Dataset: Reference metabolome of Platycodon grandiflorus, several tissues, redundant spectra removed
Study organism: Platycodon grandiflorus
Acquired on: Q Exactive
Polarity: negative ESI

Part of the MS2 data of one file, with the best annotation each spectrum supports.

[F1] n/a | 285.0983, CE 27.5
- 59.0139 <100> = C2H3O2-
- 71.0139 <50> = C3H3O2-
- 85.0297 <7> = C4H5O2-
- 89.0246 <85> = C3H5O3- (loss of C10H12O4)
- 101.0246 <19> = C4H5O3- (loss of C9H12O4)
- 113.0246 <23> = C5H5O3- (loss of C8H12O4)
- 119.0353 <23> = C4H7O4- (loss of C9H10O3)
- 123.0454 <6> = C7H7O2- (loss of C6H10O5)
- 167.0349 <15> = C8H7O4- (loss of C5H10O3)
- 179.0565 <11> = C6H11O6- (loss of C7H6O)
ID: Likely formula C13H18O7 ([M-H]-, ion C13H17O7-). Likely class: Organooxygen compounds. Estimated probability 1.00.
Candidates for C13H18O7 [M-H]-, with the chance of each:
  2-hydroxybenzyl beta-d-glucopyranoside, OCC1OC(OCc2ccccc2O)C(O)C(O)C1O 0.19
  OCC1OC(OCc2ccc(O)cc2)C(O)C(O)C1O 0.03
  something else 0.78

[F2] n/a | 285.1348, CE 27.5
- 57.0345 <7> = C3H5O-
- 59.0138 <100> = C2H3O2-
- 83.0503 <13> = C5H7O-
- 87.0088 <9> = C3H3O3- (loss of C11H18O3)
- 111.0453 <15> = C6H7O2- (loss of C8H14O4)
- 163.1129 <8> = C11H15O- (loss of C3H6O5)
- 197.1182 <7> = C11H17O3- (loss of C3H4O3)
- 223.1341 <17> = C13H19O3- (loss of CH2O3)
- 225.1134 <56> = C12H17O4- (loss of C2H4O2)
- 285.1346 <91> = precursor
ID: Ion formula C14H21O6-; adduct and structure open. Estimated probability 1.00.

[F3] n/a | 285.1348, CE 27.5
- 57.0345 <8> = C3H5O-
- 59.0139 <100> = C2H3O2-
- 83.0504 <14> = C5H7O-
- 87.0088 <8> = C3H3O3- (loss of C11H18O3)
- 111.0453 <15> = C6H7O2- (loss of C8H14O4)
- 163.1128 <8> = C11H15O- (loss of C3H6O5)
- 197.1186 <9> = C11H17O3- (loss of C3H4O3)
- 223.1343 <18> = C13H19O3- (loss of CH2O3)
- 225.1134 <61> = C12H17O4- (loss of C2H4O2)
- 285.1346 <92> = precursor
ID: Ion formula C14H21O6-; adduct and structure open. Estimated probability 1.00.

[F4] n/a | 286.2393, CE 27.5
- 61.9883 <1>
- 70.0296 <1> = C3H4NO-
- 74.0611 <2> = C3H8NO-
- 118.0512 <2> = C4H8NO3- (loss of C12H24)
- 133.0298 <1>
- 134.0327 <1>
- 240.2341 <4> = C15H30NO- (loss of CH2O2)
- 242.2129 <2> = C14H28NO2- (loss of C2H4O)
- 268.2295 <1> = C16H30NO2- (loss of H2O)
- 286.2392 <100> = precursor
ID: Ion formula C16H32NO3-; adduct and structure open. Estimated probability 1.00.

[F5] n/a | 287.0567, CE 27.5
- 57.0346 <15> = C3H5O-
- 59.0139 <25>
- 83.0140 <11> = C4H3O2-
- 125.0246 <100> = C6H5O3- (loss of C9H6O3)
- 151.0038 <11>
- 177.0559 <16>
- 227.1288 <11>
- 243.0668 <14> = C14H11O4- (loss of CO2)
- 259.0614 <73> = C14H11O5- (loss of CO)
- 287.0566 <47> = precursor
ID: [M-H]-, C15H12O6, O=C1c2c(O)cc(O)cc2OC(c2ccc(O)cc2)C1O, Dihydrokaempferol [level 2] Alternative with the same formula: Maesopsin (O=C1c2c(O)cc(O)cc2OC1(O)Cc1ccc(O)cc1). Belongs to Phenylpropanoids and polyketides / Flavonoids.

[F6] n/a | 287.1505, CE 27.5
- 59.0138 <100> = C2H3O2-
- 209.1189 <8> = C12H17O3- (loss of C2H6O3)
- 225.1502 <7> = C13H21O3- (loss of CH2O3)
- 227.1290 <56> = C12H19O4- (loss of C2H4O2)
- 269.1394 <18> = C14H21O5- (loss of H2O)
- 287.1503 <76> = precursor
ID: Ion formula C14H23O6-; adduct and structure open. Estimated probability 1.00.

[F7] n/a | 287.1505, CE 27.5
- 59.0139 <100> = C2H3O2-
- 209.1186 <8> = C12H17O3- (loss of C2H6O3)
- 225.1500 <7> = C13H21O3- (loss of CH2O3)
- 227.1292 <53> = C12H19O4- (loss of C2H4O2)
- 269.1397 <17> = C14H21O5- (loss of H2O)
- 287.1505 <75> = precursor
ID: Ion formula C14H23O6-; adduct and structure open. Estimated probability 1.00.

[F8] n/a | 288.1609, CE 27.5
- 108.0456 <5> = C6H6NO- (loss of C11H16O2)
- 109.0298 <5> = C6H5O2- (loss of C11H17NO)
- 134.0249 <41> = C7H4NO2- (loss of C10H18O)
- 135.0331 <8> = C7H5NO2-•
- 136.0406 <40> = C7H6NO2- (loss of C10H16O)
- 137.0251 <2> = C7H5O3- (loss of C10H17N)
- 176.0355 <6> = C9H6NO3- (loss of C8H16)
- 288.1608 <100> = precursor
ID: Likely formula C17H23NO3 ([M-H]-, ion C17H22NO3-). Estimated probability 0.97.

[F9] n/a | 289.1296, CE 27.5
- 59.0139 <100> = C2H3O2-
- 71.0138 <16> = C3H3O2-
- 73.0294 <9> = C3H5O2-
- 89.0244 <10> = C3H5O3-
- 101.0243 <9> = C4H5O3- (loss of C9H16O4)
ID: Likely formula C13H22O7 ([M-H]-, ion C13H21O7-). Estimated probability 0.85.

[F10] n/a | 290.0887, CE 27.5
- 69.0635 <5>
- 69.0678 <5>
- 101.0246 <5> = C4H5O3- (loss of C7H11NO5)
- 128.0357 <100> = C5H6NO3- (loss of C6H10O5)
- 170.0462 <8> = C7H8NO4- (loss of C4H8O4)
- 200.0569 <29> = C8H10NO5- (loss of C3H6O3)
- 290.0901 <13> = precursor
ID: Likely formula C11H17NO8 ([M-H]-, ion C11H16NO8-). Likely class: Carboxylic acids and derivatives. Estimated probability 0.95.
Candidates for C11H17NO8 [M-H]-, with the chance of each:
  O=C(O)C1CCC(=O)N1CC1(O)OCC(O)C(O)C1O 0.20
  N-Fructosyl pyroglutamate, O=C(O)C1CCC(=O)N1CC1(O)OC(CO)C(O)C1O 0.15
  O=C(CN1C(=O)CCC1C(=O)O)C(O)C(O)C(O)CO 0.09
  O=CC(O)C(O)C(O)C(O)COC(=O)C1CCC(=O)N1 0.03
  something else 0.53

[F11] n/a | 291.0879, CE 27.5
- 117.0348 <5> = C8H5O- (loss of C7H10O5)
- 119.0504 <100> = C8H7O- (loss of C7H8O5)
- 145.0297 <17> = C9H5O2- (loss of C6H10O4)
- 163.0403 <86> = C9H7O3- (loss of C6H8O3)
- 291.0880 <11> = precursor
ID: Likely formula C15H16O6 ([M-H]-, ion C15H15O6-). Estimated probability 0.76.
Candidates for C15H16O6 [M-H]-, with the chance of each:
  O=C(C=Cc1ccc(O)cc1)OC1C(O)C=CC(O)C1O (in silico) 0.06
  O=C(C=Cc1ccc(O)cc1)OC1C=CC(O)C(O)C1O (in silico) 0.04
  something else 0.90

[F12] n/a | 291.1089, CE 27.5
- 59.0139 <100> = C2H3O2-
- 71.0139 <98> = C3H3O2-
- 73.0295 <27> = C3H5O2-
- 85.0296 <31> = C4H5O2-
- 89.0246 <70> = C3H5O3-
- 101.0245 <62> = C4H5O3- (loss of C8H14O5)
- 113.0247 <40> = C5H5O3- (loss of C7H14O5)
- 119.0351 <29> = C4H7O4- (loss of C8H12O4)
- 129.0559 <25> = C6H9O3- (loss of C6H10O5)
- 291.1096 <49> = precursor
ID: Likely formula C12H20O8 ([M-H]-, ion C12H19O8-). Likely class: Fatty Acyls. Estimated probability 0.98.
Candidates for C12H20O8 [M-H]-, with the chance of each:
  CC(=CCCOC1OC(CO)C(O)C(O)C1O)C(=O)O 0.06
  O=C(O)CC=CCCOC1OC(CO)C(O)C(O)C1O (in silico) 0.04
  something else 0.90

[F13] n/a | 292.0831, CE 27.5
- 82.0299 <100> = C4H4NO-
- 98.0248 <32> = C4H4NO2- (loss of C10H10O4)
- 111.0326 <25> = C5H5NO2-•
- 147.0453 <45> = C9H7O2- (loss of C5H7NO4)
- 164.0718 <53> = C9H10NO2- (loss of C5H4O4)
- 184.0771 <30> = C12H10NO- (loss of C2H4O5)
- 202.0875 <24> = C12H12NO2- (loss of C2H2O4)
- 230.0826 <20> = C13H12NO3- (loss of CH2O3)
- 246.0772 <100> = C13H12NO4- (loss of CH2O2)
- 274.0723 <37> = C14H12NO5- (loss of H2O)
ID: Ion formula C14H14NO6-; adduct and structure open. Likely class: Carboxylic acids and derivatives. Estimated probability 1.00.

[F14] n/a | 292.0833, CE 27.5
- 59.0139 <24> = C2H3O2-
- 71.0139 <15> = C3H3O2-
- 102.0562 <24> = C4H8NO2- (loss of C10H6O4)
- 119.0504 <100> = C8H7O- (loss of C6H7NO5)
- 128.0355 <38> = C5H6NO3- (loss of C9H8O3)
- 131.0715 <26>
- 145.0298 <32> = C9H5O2- (loss of C5H9NO4)
- 146.0461 <81> = C5H8NO4- (loss of C9H6O2)
- 163.0404 <17> = C9H7O3- (loss of C5H7NO3)
- 292.0829 <25> = precursor
ID: Ion formula C14H14NO6-; adduct and structure open. Likely class: Carboxylic acids and derivatives. Estimated probability 1.00.

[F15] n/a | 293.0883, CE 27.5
- 59.0139 <100> = C2H3O2-
- 71.0139 <89> = C3H3O2-
- 73.0295 <43> = C3H5O2-
- 85.0295 <30> = C4H5O2-
- 89.0246 <53> = C3H5O3-
- 101.0245 <63> = C4H5O3- (loss of C7H12O6)
- 113.0247 <33> = C5H5O3- (loss of C6H12O6)
- 131.0352 <44> = C5H7O4- (loss of C6H10O5)
- 161.0458 <22> = C6H9O5- (loss of C5H8O4)
- 293.0880 <78> = precursor
ID: Ion formula C11H17O9-; adduct and structure open. Likely class: Organooxygen compounds. Estimated probability 0.94.

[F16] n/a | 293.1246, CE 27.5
- 59.0139 <44> = C2H3O2-
- 71.0139 <20> = C3H3O2-
- 85.0295 <6> = C4H5O2-
- 85.0660 <14> = C5H9O-
- 89.0246 <21> = C3H5O3-
- 101.0246 <14> = C4H5O3- (loss of C8H16O5)
- 113.0245 <10> = C5H5O3- (loss of C7H16O5)
- 119.0352 <8> = C4H7O4- (loss of C8H14O4)
- 131.0716 <66> = C6H11O3- (loss of C6H10O5)
- 293.1245 <100> = precursor
ID: Likely formula C12H22O8 ([M-H]-, ion C12H21O8-). Estimated probability 0.99.

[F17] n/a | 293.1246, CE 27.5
- 59.0138 <51> = C2H3O2-
- 71.0139 <23> = C3H3O2-
- 85.0295 <5> = C4H5O2-
- 85.0660 <19> = C5H9O-
- 89.0245 <26> = C3H5O3-
- 101.0245 <15> = C4H5O3- (loss of C8H16O5)
- 113.0247 <9> = C5H5O3- (loss of C7H16O5)
- 119.0351 <9> = C4H7O4- (loss of C8H14O4)
- 131.0716 <73> = C6H11O3- (loss of C6H10O5)
- 293.1244 <100> = precursor
ID: Likely formula C12H22O8 ([M-H]-, ion C12H21O8-). Estimated probability 0.99.

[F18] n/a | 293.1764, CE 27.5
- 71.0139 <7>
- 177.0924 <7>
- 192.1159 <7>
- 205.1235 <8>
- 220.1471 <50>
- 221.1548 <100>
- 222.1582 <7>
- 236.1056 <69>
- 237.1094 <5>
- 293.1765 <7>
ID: Not annotated.

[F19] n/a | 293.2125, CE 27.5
- 121.1025 <45> = C9H13- (loss of C9H16O3)
- 171.1029 <100> = C9H15O3- (loss of C9H14)
- 172.1058 <5>
- 185.1181 <5> = C10H17O3- (loss of C8H12)
- 231.2123 <6> = C17H27- (loss of CH2O3)
- 275.2018 <97> = C18H27O2- (loss of H2O)
- 276.2054 <10>
- 293.2127 <58> = precursor
ID: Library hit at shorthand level: FA 18:3;O | C18H30O3 | [M-H]-. Class: fatty acid.

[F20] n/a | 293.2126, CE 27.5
- 171.1030 <1>
- 179.1448 <2> = C12H19O- (loss of C6H10O2)
- 195.1393 <15> = C12H19O2- (loss of C6H10O)
- 196.1472 <1>
- 211.1351 <1>
- 223.1344 <12> = C13H19O3- (loss of C5H10)
- 228.1373 <2>
- 256.1336 <4>
- 275.2020 <12> = C18H27O2- (loss of H2O)
- 293.2126 <100> = precursor
ID: C18H30O3, seen as [M-H]-: FA 18:3;O. (fatty acid)

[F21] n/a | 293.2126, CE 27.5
- 57.0345 <5>
- 59.0138 <3> = C2H3O2-
- 69.0877 <6>
- 113.0974 <16>
- 121.1025 <15> = C9H13- (loss of C9H16O3)
- 171.1029 <37> = C9H15O3- (loss of C9H14)
- 231.2113 <3>
- 275.2017 <37> = C18H27O2- (loss of H2O)
- 276.2043 <3>
- 293.2126 <100> = precursor
ID: Level 3: C18H30O3 | [M-H]- | FA 18:3;O or isomer. Compound class: fatty acid.

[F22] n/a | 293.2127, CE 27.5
- 57.0344 <1>
- 97.0660 <1>
- 123.0819 <1>
- 125.0975 <4> = C8H13O- (loss of C10H16O2)
- 141.1289 <2> = C9H17O- (loss of C9H12O2)
- 149.0973 <1> = C10H13O- (loss of C8H16O2)
- 185.1185 <9> = C10H17O3- (loss of C8H12)
- 197.1190 <2> = C11H17O3- (loss of C7H12)
- 275.2011 <1>
- 293.2126 <100> = precursor
ID: C18H30O3, seen as [M-H]-: FA 18:3;O. The places of the oxygens and of any double bond are not determined. Compound class: fatty acid.

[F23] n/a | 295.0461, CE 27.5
- 59.0139 <11> = C2H3O2-
- 105.0347 <22> = C7H5O- (loss of C6H6O7)
- 119.0505 <11> = C8H7O- (loss of C5H4O7)
- 123.0454 <43> = C7H7O2- (loss of C6H4O6)
- 133.0297 <100> = C8H5O2- (loss of C5H6O6)
- 149.0248 <17> = C8H5O3- (loss of C5H6O5)
- 159.0301 <9> = C6H7O5- (loss of C7H4O3)
- 163.0405 <17> = C9H7O3- (loss of C4H4O5)
- 177.0197 <29> = C9H5O4- (loss of C4H6O4)
- 177.0557 <15> = C10H9O3- (loss of C3H2O5)
ID: Likely formula C13H12O8 ([M-H]-, ion C13H11O8-). Estimated probability 0.91.

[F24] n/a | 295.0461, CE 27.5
- 59.0139 <11> = C2H3O2-
- 105.0347 <22> = C7H5O- (loss of C6H6O7)
- 119.0505 <11> = C8H7O- (loss of C5H4O7)
- 123.0454 <43> = C7H7O2- (loss of C6H4O6)
- 133.0297 <100> = C8H5O2- (loss of C5H6O6)
- 149.0248 <17> = C8H5O3- (loss of C5H6O5)
- 159.0301 <9> = C6H7O5- (loss of C7H4O3)
- 163.0405 <17> = C9H7O3- (loss of C4H4O5)
- 177.0197 <29> = C9H5O4- (loss of C4H6O4)
- 177.0557 <15> = C10H9O3- (loss of C3H2O5)
ID: Likely formula C13H12O8 ([M-H]-, ion C13H11O8-). Estimated probability 0.91.

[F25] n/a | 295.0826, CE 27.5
- 67.0190 <12> = C4H3O-
- 71.0140 <7> = C3H3O2-
- 87.0089 <21> = C3H3O3-
- 93.0347 <100> = C6H5O-
- 111.0454 <16> = C6H7O2- (loss of C8H8O5)
- 121.0297 <39> = C7H5O2- (loss of C7H10O5)
- 173.0457 <76> = C7H9O5- (loss of C7H6O2)
- 265.0349 <7>
- 280.0586 <9>
- 295.0824 <57> = precursor
ID: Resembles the [M-H]- spectrum of 4-O-Cinnamoylquinic acid (O=C(C=Cc1ccccc1)OC1C(O)CC(O)(C(=O)O)CC1O, m/z 321.0980); the precursor differs by -C2H2. Formula C14H16O7, [M-H]-. Probably C2H2 fewer; the site is not known. Treat the relationship as a lead only.

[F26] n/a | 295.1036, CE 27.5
- 59.0139 <65> = C2H3O2-
- 71.0139 <32> = C3H3O2-
- 75.0089 <16>
- 89.0246 <46> = C3H5O3-
- 101.0245 <21> = C4H5O3- (loss of C7H14O6)
- 113.0246 <11> = C5H5O3- (loss of C6H14O6)
- 115.0402 <11> = C5H7O3- (loss of C6H12O6)
- 119.0351 <19> = C4H7O4- (loss of C7H12O5)
- 237.0616 <9>
- 295.1036 <100> = precursor
ID: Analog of Trehalose (OCC1OC(OC2OC(CO)C(O)C(O)C2O)C(O)C(O)C1O); mass difference -46.0055, -CH2O2. Ion C11H19O9-, neutral C11H20O9. The scaffold is a hypothesis.

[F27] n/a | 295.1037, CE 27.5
- 59.0139 <56> = C2H3O2-
- 71.0139 <35> = C3H3O2-
- 75.0087 <10>
- 85.0296 <12> = C4H5O2-
- 89.0246 <43> = C3H5O3-
- 101.0246 <22> = C4H5O3- (loss of C7H14O6)
- 113.0247 <14> = C5H5O3- (loss of C6H14O6)
- 119.0352 <19> = C4H7O4- (loss of C7H12O5)
- 133.0509 <11> = C5H9O4- (loss of C6H10O5)
- 295.1037 <100> = precursor
ID: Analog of Trehalose (OCC1OC(OC2OC(CO)C(O)C(O)C2O)C(O)C(O)C1O); mass difference -46.0055, -CH2O2. Ion C11H19O9-, neutral C11H20O9.

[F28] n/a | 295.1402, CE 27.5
- 59.0138 <100> = C2H3O2-
- 71.0139 <82> = C3H3O2-
- 73.0296 <14> = C3H5O2-
- 85.0296 <26> = C4H5O2-
- 89.0246 <56> = C3H5O3-
- 101.0245 <61> = C4H5O3- (loss of C8H18O5)
- 113.0246 <37> = C5H5O3- (loss of C7H18O5)
- 119.0351 <26> = C4H7O4- (loss of C8H16O4)
- 161.0456 <29> = C6H9O5- (loss of C6H14O3)
- 295.1402 <30> = precursor
ID: Ion formula C12H23O8-; adduct and structure open. Estimated probability 1.00.

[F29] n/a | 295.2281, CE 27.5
- 171.1029 <41> = C9H15O3- (loss of C9H16)
- 277.2177 <50> = C18H29O2- (loss of H2O)
- 278.2214 <4>
- 295.2282 <100> = precursor
ID: C18H32O3, seen as [M-H]-: FA 18:2;O. The places of the oxygens and of any double bond are not determined. Class: fatty acid.

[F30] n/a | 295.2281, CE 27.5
- 71.0501 <1>
- 95.0501 <1>
- 98.9559 <1>
- 119.9471 <1>
- 127.1133 <1> = C8H15O- (loss of C10H16O2)
- 141.1287 <9> = C9H17O- (loss of C9H14O2)
- 155.1444 <3> = C10H19O- (loss of C8H12O2)
- 160.0163 <1>
- 249.2224 <9> = C17H29O- (loss of CH2O2)
- 295.2282 <100> = precursor
ID: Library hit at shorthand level: FA 18:2;O | C18H32O3 | [M-H]-. Compound class: fatty acid.

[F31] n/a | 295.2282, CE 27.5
- 171.1029 <48> = C9H15O3- (loss of C9H16)
- 183.1028 <3>
- 277.2176 <53> = C18H29O2- (loss of H2O)
- 278.2213 <4>
- 295.2282 <100> = precursor
ID: C18H32O3, seen as [M-H]-: FA 18:2;O. Class: fatty acid.

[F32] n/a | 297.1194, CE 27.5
- 59.0139 <100> = C2H3O2-
- 71.0139 <61> = C3H3O2-
- 85.0296 <16> = C4H5O2-
- 89.0245 <70> = C3H5O3-
- 101.0245 <36> = C4H5O3- (loss of C7H16O6)
- 113.0246 <22> = C5H5O3- (loss of C6H16O6)
- 119.0352 <30> = C4H7O4- (loss of C7H14O5)
- 135.0453 <16> = C8H7O2- (loss of C3H14O7)
- 135.0665 <20> = C5H11O4- (loss of C6H10O5)
- 297.1192 <33> = precursor
ID: Ion formula C11H21O9-; adduct and structure open. Estimated probability 1.00.

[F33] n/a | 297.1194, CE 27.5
- 59.0139 <100> = C2H3O2-
- 71.0139 <63> = C3H3O2-
- 85.0296 <18> = C4H5O2-
- 89.0246 <68> = C3H5O3-
- 101.0246 <34> = C4H5O3- (loss of C7H16O6)
- 113.0246 <23> = C5H5O3- (loss of C6H16O6)
- 119.0352 <28> = C4H7O4- (loss of C7H14O5)
- 135.0455 <18> = C8H7O2- (loss of C3H14O7)
- 135.0665 <26> = C5H11O4- (loss of C6H10O5)
- 297.1195 <35> = precursor
ID: Ion formula C11H21O9-; adduct and structure open. Estimated probability 1.00.

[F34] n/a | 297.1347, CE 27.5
- 72.9931 <9> = C2HO3-
- 75.0088 <100> = C2H3O3-
- 109.0297 <7> = C6H5O2- (loss of C9H16O4)
- 135.0304 <22> = C4H7O5- (loss of C11H14O)
- 135.0458 <5> = C8H7O2- (loss of C7H14O4)
- 221.1186 <7> = C13H17O3- (loss of C2H4O3)
- 267.0664 <5>
- 282.0896 <5>
- 297.1357 <39> = precursor
ID: Likely formula C15H22O6 ([M-H]-, ion C15H21O6-). Estimated probability 0.95.

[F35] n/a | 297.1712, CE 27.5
- 59.0139 <100> = C2H3O2-
- 219.1393 <5> = C14H19O2- (loss of C2H6O3)
- 237.1498 <19> = C14H21O3- (loss of C2H4O2)
- 297.1711 <32> = precursor
ID: Ion formula C16H25O5-; adduct and structure open. Estimated probability 0.99.

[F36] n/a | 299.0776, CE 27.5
- 93.0347 <7> = C6H5O-
- 137.0246 <100> = C7H5O3- (loss of C6H10O5)
- 299.0779 <8> = precursor
ID: Likely formula C13H16O8 ([M-H]-, ion C13H15O8-). Estimated probability 0.99.

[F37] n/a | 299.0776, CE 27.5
- 93.0347 <67> = C6H5O-
- 123.0328 <8>
- 137.0246 <100> = C7H5O3- (loss of C6H10O5)
- 138.0563 <79>
ID: Likely formula C13H16O8 ([M-H]-, ion C13H15O8-). Likely class: Organooxygen compounds. Estimated probability 0.95.
Candidates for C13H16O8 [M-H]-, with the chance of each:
  Benzoic acid + 1O, O-Hex, O=C(O)c1ccc(OC2OC(CO)C(O)C(O)C2O)cc1 0.15
  something else 0.85

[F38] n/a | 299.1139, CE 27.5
- 59.0138 <100> = C2H3O2-
- 71.0139 <68> = C3H3O2-
- 85.0295 <16> = C4H5O2-
- 89.0245 <85> = C3H5O3-
- 101.0245 <37> = C4H5O3- (loss of C10H14O4)
- 113.0246 <27> = C5H5O3- (loss of C9H14O4)
- 119.0350 <34> = C4H7O4- (loss of C10H12O3)
- 119.0497 <14> = C8H7O- (loss of C6H12O6)
- 138.0563 <14>
- 299.1130 <13> = precursor
ID: Putatively Salidroside (C14H20O7, [M-H]-): C1(O)C(O)C(CO)OC(OCCc2ccc(O)cc2)C1O Isomers are not excluded. Compound class: Organic oxygen compounds / Organooxygen compounds.
